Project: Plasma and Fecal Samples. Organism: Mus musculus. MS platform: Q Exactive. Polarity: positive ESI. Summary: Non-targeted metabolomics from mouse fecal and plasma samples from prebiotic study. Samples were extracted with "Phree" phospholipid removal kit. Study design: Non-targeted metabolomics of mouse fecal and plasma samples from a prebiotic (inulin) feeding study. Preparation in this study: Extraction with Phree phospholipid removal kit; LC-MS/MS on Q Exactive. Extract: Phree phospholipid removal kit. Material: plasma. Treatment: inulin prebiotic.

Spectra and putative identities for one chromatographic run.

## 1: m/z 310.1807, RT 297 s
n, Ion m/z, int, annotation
1, 91.0548, 52, C7H7+
2, 191.0859, 142, C15H11+
3, 193.1018, 106, C15H13+
4, 203.0860, 65, 
5, 205.1013, 297, C16H13+
6, 217.1011, 118, C17H13+
7, 219.0811, 28, 
8, 219.1169, 149, C17H15+
9, 221.0967, 31, C16H13O+
10, 229.1008, 97, C18H13+
11, 235.1121, 49, C17H15O+
12, 247.1118, 76, C18H15O+
13, 286.9203, 33, 
14, 310.1804, 999, C20H24NO2+ precursor
ID: Ion formula C20H24NO2+; adduct and structure open.

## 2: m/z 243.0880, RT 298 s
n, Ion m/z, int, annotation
1, 123.1170, 11, 
2, 147.1169, 23, 
3, 165.1267, 7, 
4, 172.0872, 145, C10H10N3+
5, 174.1025, 10, 
6, 182.1543, 12, 
7, 190.0976, 12, 
8, 198.0658, 23, C11H8N3O+
9, 200.0820, 43, C11H10N3O+
10, 216.0770, 163, C11H10N3O2+
11, 218.0930, 9, 
12, 220.0929, 9, 
13, 229.1440, 28, 
14, 243.0879, 999, C12H11N4O2+ precursor
ID: C12H10N4O2, seen as [M+H]+. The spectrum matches lumichrome, Cc1cc2nc3[nH]c(=O)[nH]c(=O)c3nc2cc1C (MSI level 2).

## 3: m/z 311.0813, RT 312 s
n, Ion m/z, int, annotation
1, 92.0501, 93, C6H6N+
2, 108.0449, 226, C6H6NO+
3, 154.0615, 24, C6H8N3O2+
4, 155.0692, 38, 
5, 156.0116, 458, C6H6NO2S+
6, 156.0770, 531, C6H10N3O2+
7, 173.0585, 28, 
8, 218.0233, 87, C6H8N3O4S+
9, 230.0795, 31, 
10, 245.1035, 162, C12H13N4O2+
11, 311.0811, 999, C12H15N4O4S+ precursor
ID: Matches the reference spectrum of Sulfadimethoxine. Formula C12H14N4O4S, ion [M+H]+, structure COc1cc(NS(=O)(=O)c2ccc(N)cc2)nc(OC)n1.

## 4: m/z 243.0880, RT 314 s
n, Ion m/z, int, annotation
1, 81.0707, 7, 
2, 105.0701, 7, 
3, 145.0765, 7, 
4, 147.1172, 27, 
5, 165.1280, 7, 
6, 172.0871, 146, C10H10N3+
7, 174.1038, 7, 
8, 190.0968, 9, 
9, 198.0664, 18, C11H8N3O+
10, 200.0824, 38, C11H10N3O+
11, 216.0770, 142, C11H10N3O2+
12, 218.0921, 11, 
13, 229.1439, 30, 
14, 243.0878, 999, C12H11N4O2+ precursor
ID: lumichrome, C12H10N4O2, [M+H]+, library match (level 2). SMILES Cc1cc2nc3[nH]c(=O)[nH]c(=O)c3nc2cc1C

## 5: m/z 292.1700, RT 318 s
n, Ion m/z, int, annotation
1, 84.0815, 377, C5H10N+
2, 91.0550, 132, C7H7+
3, 178.0780, 73, C14H10+•
4, 191.0856, 67, C15H11+
5, 203.0856, 54, C16H11+
6, 204.0938, 36, 
7, 219.0825, 39, 
8, 219.1171, 169, C17H15+
9, 228.0942, 35, 
10, 229.1015, 377, C18H13+
11, 232.0894, 19, 
12, 247.1120, 163, C18H15O+
13, 274.1590, 104, C20H20N+
14, 292.1700, 999, C20H22NO+ precursor
ID: C20H22NO+; most likely C20H21NO as [M+H]+. No structure assigned. Class: Dibenzocycloheptenes.
Structure candidates for C20H21NO [M+H]+, most likely first: CN(C)CCC=C1c2ccccc2C2OC2c2ccccc21: 0.24; CN(C)CCC=C1c2ccccc2CC(=O)c2ccccc21 (in silico): 0.14; other: 0.62

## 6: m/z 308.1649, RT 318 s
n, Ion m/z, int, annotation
1, 90.9768, 57, 
2, 101.0605, 248, C5H9O2+
3, 191.0855, 291, C15H11+
4, 211.8951, 55, 
5, 217.1018, 100, C17H13+
6, 244.0930, 89, 
7, 245.0964, 133, C18H13O+
8, 290.1549, 274, C20H20NO+
9, 308.1647, 999, C20H22NO2+ precursor
ID: Ion formula C20H22NO2+; adduct and structure open.

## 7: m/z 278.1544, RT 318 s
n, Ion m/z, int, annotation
1, 91.0549, 247, C7H7+
2, 178.0780, 166, C14H10+•
3, 191.0857, 158, C15H11+
4, 203.0862, 172, C16H11+
5, 213.9227, 105, 
6, 217.1018, 77, C17H13+
7, 219.0816, 171, C16H11O+
8, 219.1168, 379, C17H15+
9, 229.1015, 952, C18H13+
10, 232.0887, 86, 
11, 232.1123, 99, C17H14N+
12, 247.1120, 762, C18H15O+
13, 260.1437, 248, C19H18N+
14, 278.1542, 999, C19H20NO+ precursor
ID: C19H20NO+; most likely C19H19NO as [M+H]+. No structure assigned.
Structure candidates for C19H19NO [M+H]+, most likely first: CNCCC=C1c2ccccc2C2OC2c2ccccc21 (in silico): 0.10; CNCCC=C1c2ccccc2CC(=O)c2ccccc21 (in silico): 0.04; other: 0.86

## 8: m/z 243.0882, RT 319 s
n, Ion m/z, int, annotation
1, 81.0705, 10, 
2, 119.0857, 7, 
3, 145.0761, 9, 
4, 147.1171, 21, 
5, 165.1279, 11, 
6, 172.0872, 163, C10H10N3+
7, 179.1068, 8, 
8, 190.0982, 9, 
9, 198.0661, 33, C11H8N3O+
10, 200.0820, 41, C11H10N3O+
11, 216.0772, 140, C11H10N3O2+
12, 229.1440, 33, 
13, 243.0880, 999, C12H11N4O2+ precursor
ID: Neutral formula C12H10N4O2 ([M+H]+); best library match lumichrome, SMILES Cc1cc2nc3[nH]c(=O)[nH]c(=O)c3nc2cc1C.

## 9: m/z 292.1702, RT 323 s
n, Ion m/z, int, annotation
1, 84.0815, 366, C5H10N+
2, 91.0548, 106, C7H7+
3, 178.0779, 63, C14H10+•
4, 191.0856, 55, C15H11+
5, 203.0858, 58, C16H11+
6, 204.0934, 26, 
7, 219.0831, 35, 
8, 219.1171, 146, C17H15+
9, 228.0932, 22, 
10, 229.1015, 284, C18H13+
11, 231.1169, 24, C18H15+
12, 247.1119, 148, C18H15O+
13, 274.1591, 95, C20H20N+
14, 292.1699, 999, C20H22NO+ precursor
ID: C20H22NO+; most likely C20H21NO as [M+H]+. No structure assigned. Class: Dibenzocycloheptenes.
Structure candidates for C20H21NO [M+H]+, most likely first: CN(C)CCC=C1c2ccccc2C2OC2c2ccccc21: 0.24; CN(C)CCC=C1c2ccccc2CC(=O)c2ccccc21 (in silico): 0.14; other: 0.62

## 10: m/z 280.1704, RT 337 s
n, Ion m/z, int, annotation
1, 215.0858, 48, 
2, 216.0937, 223, C17H12+•
3, 219.1172, 999, C17H15+
4, 231.1171, 458, C18H15+
5, 262.1594, 487, C19H20N+
ID: C19H22NO+; most likely C19H21NO as [M+H]+. No structure assigned. Class: Dibenzocycloheptenes.
Structure candidates for C19H21NO [M+H]+, most likely first: E-10-Hydroxynortriptyline, CNCCC=C1c2ccccc2CC(O)c2ccccc21: 0.39; CNCC(CO)=C1c2ccccc2CCc2ccccc21: 0.03; other: 0.58

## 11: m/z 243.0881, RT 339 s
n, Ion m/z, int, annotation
1, 81.0706, 9, 
2, 105.0709, 8, 
3, 123.1170, 7, 
4, 147.1173, 15, 
5, 165.1272, 9, 
6, 170.0716, 7, 
7, 172.0872, 158, C10H10N3+
8, 174.1027, 12, 
9, 198.0663, 24, C11H8N3O+
10, 200.0819, 39, C11H10N3O+
11, 216.0771, 140, C11H10N3O2+
12, 229.1438, 25, 
13, 243.0880, 999, C12H11N4O2+ precursor
ID: Putatively lumichrome (C12H10N4O2, [M+H]+): Cc1cc2nc3[nH]c(=O)[nH]c(=O)c3nc2cc1C

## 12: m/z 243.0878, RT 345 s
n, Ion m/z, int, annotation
1, 81.0703, 7, 
2, 95.0861, 9, 
3, 119.0856, 8, 
4, 147.1168, 29, 
5, 165.1273, 11, 
6, 172.0871, 171, C10H10N3+
7, 174.1024, 9, 
8, 198.0671, 22, C11H8N3O+
9, 200.0818, 44, C11H10N3O+
10, 216.0771, 150, C11H10N3O2+
11, 218.0921, 10, 
12, 229.1441, 30, 
13, 243.0879, 999, C12H11N4O2+ precursor
ID: Level 3: C12H10N4O2 | [M+H]+ | lumichrome or isomer | Cc1cc2nc3[nH]c(=O)[nH]c(=O)c3nc2cc1C

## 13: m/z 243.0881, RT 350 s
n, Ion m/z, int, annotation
1, 81.0709, 8, 
2, 119.0863, 7, 
3, 147.1170, 26, 
4, 165.1277, 7, 
5, 172.0872, 166, C10H10N3+
6, 174.1022, 7, 
7, 179.1082, 8, 
8, 190.0980, 10, 
9, 198.0670, 22, C11H8N3O+
10, 200.0824, 32, C11H10N3O+
11, 216.0771, 134, C11H10N3O2+
12, 218.0934, 12, 
13, 229.1437, 30, 
14, 243.0880, 999, C12H11N4O2+ precursor
ID: C12H10N4O2, seen as [M+H]+. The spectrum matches lumichrome, Cc1cc2nc3[nH]c(=O)[nH]c(=O)c3nc2cc1C (MSI level 2).

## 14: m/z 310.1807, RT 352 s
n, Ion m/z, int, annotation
1, 104.0711, 102, C4H10NO2+
2, 105.0705, 281, C8H9+
3, 215.0870, 86, C17H11+
4, 216.0937, 230, C17H12+•
5, 217.1018, 115, C17H13+
6, 221.0964, 108, C16H13O+
7, 229.1026, 65, C18H13+
8, 231.1171, 507, C18H15+
9, 232.1249, 181, C18H16+•
10, 233.1326, 64, C18H17+
11, 247.1120, 208, C18H15O+
12, 249.1281, 105, C18H17O+
13, 292.1694, 91, C20H22NO+
14, 310.1801, 999, C20H24NO2+ precursor
ID: Ion formula C20H24NO2+; adduct and structure open. Class: Dibenzocycloheptenes.

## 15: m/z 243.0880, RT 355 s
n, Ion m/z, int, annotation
1, 81.0705, 9, 
2, 147.1172, 20, 
3, 165.1283, 12, 
4, 170.0708, 6, 
5, 172.0872, 126, C10H10N3+
6, 175.1122, 7, 
7, 190.0966, 11, 
8, 193.1226, 6, 
9, 198.0667, 18, C11H8N3O+
10, 200.0819, 31, C11H10N3O+
11, 216.0770, 143, C11H10N3O2+
12, 218.0924, 8, 
13, 229.1437, 30, 
14, 243.0879, 999, C12H11N4O2+ precursor
ID: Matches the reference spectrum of lumichrome. Formula C12H10N4O2, ion [M+H]+, structure Cc1cc2nc3[nH]c(=O)[nH]c(=O)c3nc2cc1C.

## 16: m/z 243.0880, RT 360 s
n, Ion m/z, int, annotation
1, 81.0705, 7, 
2, 105.0706, 9, 
3, 123.1174, 7, 
4, 147.1169, 19, 
5, 165.1274, 11, 
6, 172.0871, 157, C10H10N3+
7, 190.0973, 9, 
8, 198.0665, 20, C11H8N3O+
9, 200.0825, 38, C11H10N3O+
10, 216.0772, 134, C11H10N3O2+
11, 229.1434, 32, 
12, 243.0879, 999, C12H11N4O2+ precursor
ID: Putatively lumichrome (C12H10N4O2, [M+H]+): Cc1cc2nc3[nH]c(=O)[nH]c(=O)c3nc2cc1C

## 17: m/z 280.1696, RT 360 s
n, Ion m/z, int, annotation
1, 76.9051, 46, 
2, 79.9960, 44, 
3, 90.9773, 54, 
4, 156.1888, 42, 
5, 204.0935, 90, 
6, 219.0576, 55, 
7, 219.1170, 999, C17H15+
8, 220.0607, 155, 
9, 237.1279, 276, C17H17O+
10, 239.1267, 56, 
ID: Ion formula C19H22NO+; adduct and structure open.

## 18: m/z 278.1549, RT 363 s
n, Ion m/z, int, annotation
1, 90.9774, 40, 
2, 213.9234, 106, 
3, 219.1169, 245, C17H15+
4, 232.0884, 75, 
5, 235.1122, 167, C17H15O+
6, 247.1120, 999, C18H15O+
7, 260.1437, 68, C19H18N+
8, 278.1546, 610, C19H20NO+ precursor
ID: Ion formula C19H20NO+; adduct and structure open.

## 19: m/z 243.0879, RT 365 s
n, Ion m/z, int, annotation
1, 119.0860, 7, 
2, 123.0806, 8, 
3, 147.1171, 14, 
4, 161.1328, 12, 
5, 171.1174, 8, 
6, 172.0871, 138, C10H10N3+
7, 189.1273, 11, 
8, 198.0660, 23, C11H8N3O+
9, 200.0825, 36, C11H10N3O+
10, 207.1388, 9, 
11, 216.0771, 139, C11H10N3O2+
12, 218.0928, 8, 
13, 229.1439, 31, 
14, 243.0879, 999, C12H11N4O2+ precursor
ID: Level 2: lumichrome | C12H10N4O2 | [M+H]+ | Cc1cc2nc3[nH]c(=O)[nH]c(=O)c3nc2cc1C

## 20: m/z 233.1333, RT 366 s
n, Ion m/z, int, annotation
1, 91.0549, 666, C7H7+
2, 105.0705, 322, C8H9+
3, 117.0704, 283, C9H9+
4, 135.0810, 107, 
5, 151.0750, 63, 
6, 155.0864, 126, C12H11+
7, 159.0807, 66, 
8, 187.1122, 66, 
9, 191.0859, 168, C15H11+
10, 205.1014, 135, C16H13+
11, 205.1232, 139, 
12, 215.0894, 236, 
13, 218.1088, 137, C17H14+•
14, 233.1331, 999, C18H17+ precursor
ID: Ion formula C18H17+; adduct and structure open.

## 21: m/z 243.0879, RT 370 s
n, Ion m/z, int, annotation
1, 81.0706, 8, 
2, 147.1167, 28, 
3, 165.1278, 11, 
4, 172.0872, 151, C10H10N3+
5, 174.1030, 8, 
6, 190.0973, 9, 
7, 193.1230, 7, 
8, 198.0669, 18, C11H8N3O+
9, 200.0820, 33, C11H10N3O+
10, 216.0771, 134, C11H10N3O2+
11, 229.1435, 34, 
12, 243.0879, 999, C12H11N4O2+ precursor
ID: Putatively lumichrome (C12H10N4O2, [M+H]+): Cc1cc2nc3[nH]c(=O)[nH]c(=O)c3nc2cc1C

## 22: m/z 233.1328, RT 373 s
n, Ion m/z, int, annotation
1, 91.0549, 399, C7H7+
2, 105.0704, 224, C8H9+
3, 117.0703, 181, C9H9+
4, 129.0703, 21, C10H9+
5, 141.0701, 16, C11H9+
6, 155.0858, 87, C12H11+
7, 178.0778, 32, 
8, 191.0858, 136, C15H11+
9, 192.0935, 16, 
10, 203.0856, 31, C16H11+
11, 204.0937, 43, C16H12+•
12, 205.1015, 112, C16H13+
13, 218.1093, 138, C17H14+•
14, 233.1328, 999, C18H17+ precursor
ID: Ion formula C18H17+; adduct and structure open.

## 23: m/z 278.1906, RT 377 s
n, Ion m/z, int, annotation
1, 84.0814, 64, C5H10N+
2, 91.0548, 277, C7H7+ benzyl/tropylium
3, 105.0704, 237, C8H9+
4, 117.0703, 210, C9H9+
5, 129.0702, 24, C10H9+
6, 155.0857, 70, C12H11+
7, 178.0779, 26, 
8, 179.0858, 30, C14H11+
9, 191.0857, 126, C15H11+
10, 204.0937, 18, 
11, 205.1014, 57, C16H13+
12, 218.1093, 63, C17H14+•
13, 233.1327, 389, C18H17+
14, 278.1905, 999, C20H24N+ precursor
ID: C20H23N, seen as [M+H]+. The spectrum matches Amitriptyline, CN(C)CCC=C1c2ccccc2CCc2ccccc21 (MSI level 2).

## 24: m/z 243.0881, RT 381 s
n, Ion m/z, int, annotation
1, 81.0707, 8, 
2, 106.0657, 53, 
3, 119.0860, 6, 
4, 147.1172, 21, 
5, 165.1278, 10, 
6, 172.0871, 149, C10H10N3+
7, 190.0974, 8, 
8, 198.0661, 21, C11H8N3O+
9, 200.0821, 31, C11H10N3O+
10, 216.0772, 136, C11H10N3O2+
11, 229.1440, 27, 
12, 243.0879, 999, C12H11N4O2+ precursor
ID: C12H10N4O2, [M+H]+: lumichrome or an isomer (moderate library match). c12nc3cc(C)c(C)cc3nc1[nH]c(=O)[nH]c2=O

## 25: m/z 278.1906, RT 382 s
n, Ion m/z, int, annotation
1, 84.0815, 64, C5H10N+
2, 91.0549, 275, C7H7+ benzyl/tropylium
3, 105.0704, 226, C8H9+
4, 117.0703, 211, C9H9+
5, 129.0702, 23, C10H9+
6, 155.0857, 74, C12H11+
7, 178.0782, 25, 
8, 179.0857, 30, C14H11+
9, 191.0857, 130, C15H11+
10, 204.0937, 16, 
11, 205.1014, 61, C16H13+
12, 218.1093, 63, C17H14+•
13, 233.1327, 396, C18H17+
14, 278.1906, 999, C20H24N+ precursor
ID: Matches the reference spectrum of Amitriptyline. Formula C20H23N, ion [M+H]+, structure CN(C)CCC=C1c2ccccc2CCc2ccccc21.

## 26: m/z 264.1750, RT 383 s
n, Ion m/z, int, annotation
1, 91.0549, 627, C7H7+ benzyl/tropylium
2, 105.0705, 506, C8H9+
3, 117.0704, 470, C9H9+
4, 129.0703, 55, C10H9+
5, 155.0858, 156, C12H11+
6, 178.0781, 54, 
7, 179.0858, 54, C14H11+
8, 191.0858, 274, C15H11+
9, 205.1014, 119, C16H13+
10, 218.1094, 124, C17H14+•
11, 233.1329, 980, C18H17+
12, 264.1751, 999, C19H22N+ precursor
ID: Neutral formula C19H21N ([M+H]+); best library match Nortriptyline, SMILES c12ccccc1CCc1ccccc1C2=CCCNC.

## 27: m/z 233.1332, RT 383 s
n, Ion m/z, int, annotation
1, 91.0550, 342, C7H7+
2, 105.0704, 214, C8H9+
3, 117.0706, 139, C9H9+
4, 122.9468, 19, 
5, 155.0854, 84, C12H11+
6, 173.0961, 23, 
7, 178.0781, 27, 
8, 191.0862, 126, C15H11+
9, 203.0859, 22, C16H11+
10, 204.0937, 42, C16H12+•
11, 205.1023, 96, C16H13+
12, 215.0897, 181, 
13, 218.1093, 150, C17H14+•
14, 233.1333, 999, C18H17+ precursor
ID: Ion formula C18H17+; adduct and structure open.
Structure candidates, most likely first: C=CC=C1c2ccccc2CCc2ccccc21 as [M+H]+: 0.11; OCCC=C1c2ccccc2CCc2ccccc21 as [M+H-H2O]+: 0.03; other: 0.86

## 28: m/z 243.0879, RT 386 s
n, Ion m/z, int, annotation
1, 119.0860, 9, 
2, 147.1173, 22, 
3, 165.1276, 7, 
4, 172.0872, 162, C10H10N3+
5, 190.0972, 8, 
6, 198.0663, 22, C11H8N3O+
7, 200.0823, 40, C11H10N3O+
8, 216.0773, 141, C11H10N3O2+
9, 218.0928, 7, 
10, 229.1438, 27, 
11, 243.0880, 999, C12H11N4O2+ precursor
ID: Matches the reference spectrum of lumichrome. Formula C12H10N4O2, ion [M+H]+, structure Cc1cc2nc3[nH]c(=O)[nH]c(=O)c3nc2cc1C.

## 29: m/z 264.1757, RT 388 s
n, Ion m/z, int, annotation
1, 86.0973, 58, 
2, 91.0549, 685, C7H7+ benzyl/tropylium
3, 105.0704, 558, C8H9+
4, 117.0703, 471, C9H9+
5, 129.0701, 59, C10H9+
6, 155.0856, 159, C12H11+
7, 178.0779, 59, 
8, 179.0861, 69, C14H11+
9, 191.0860, 283, C15H11+
10, 204.0937, 51, 
11, 205.1012, 104, C16H13+
12, 218.1087, 117, C17H14+•
13, 233.1329, 905, C18H17+
14, 264.1753, 999, C19H22N+ precursor
ID: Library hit: Nortriptyline; C19H21N; [M+H]+; CNCCC=C1c2ccccc2CCc2ccccc21.

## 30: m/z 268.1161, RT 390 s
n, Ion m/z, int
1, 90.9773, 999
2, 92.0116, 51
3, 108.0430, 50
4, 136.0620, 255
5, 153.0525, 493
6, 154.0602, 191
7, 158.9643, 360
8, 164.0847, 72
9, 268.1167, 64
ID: Unassigned.
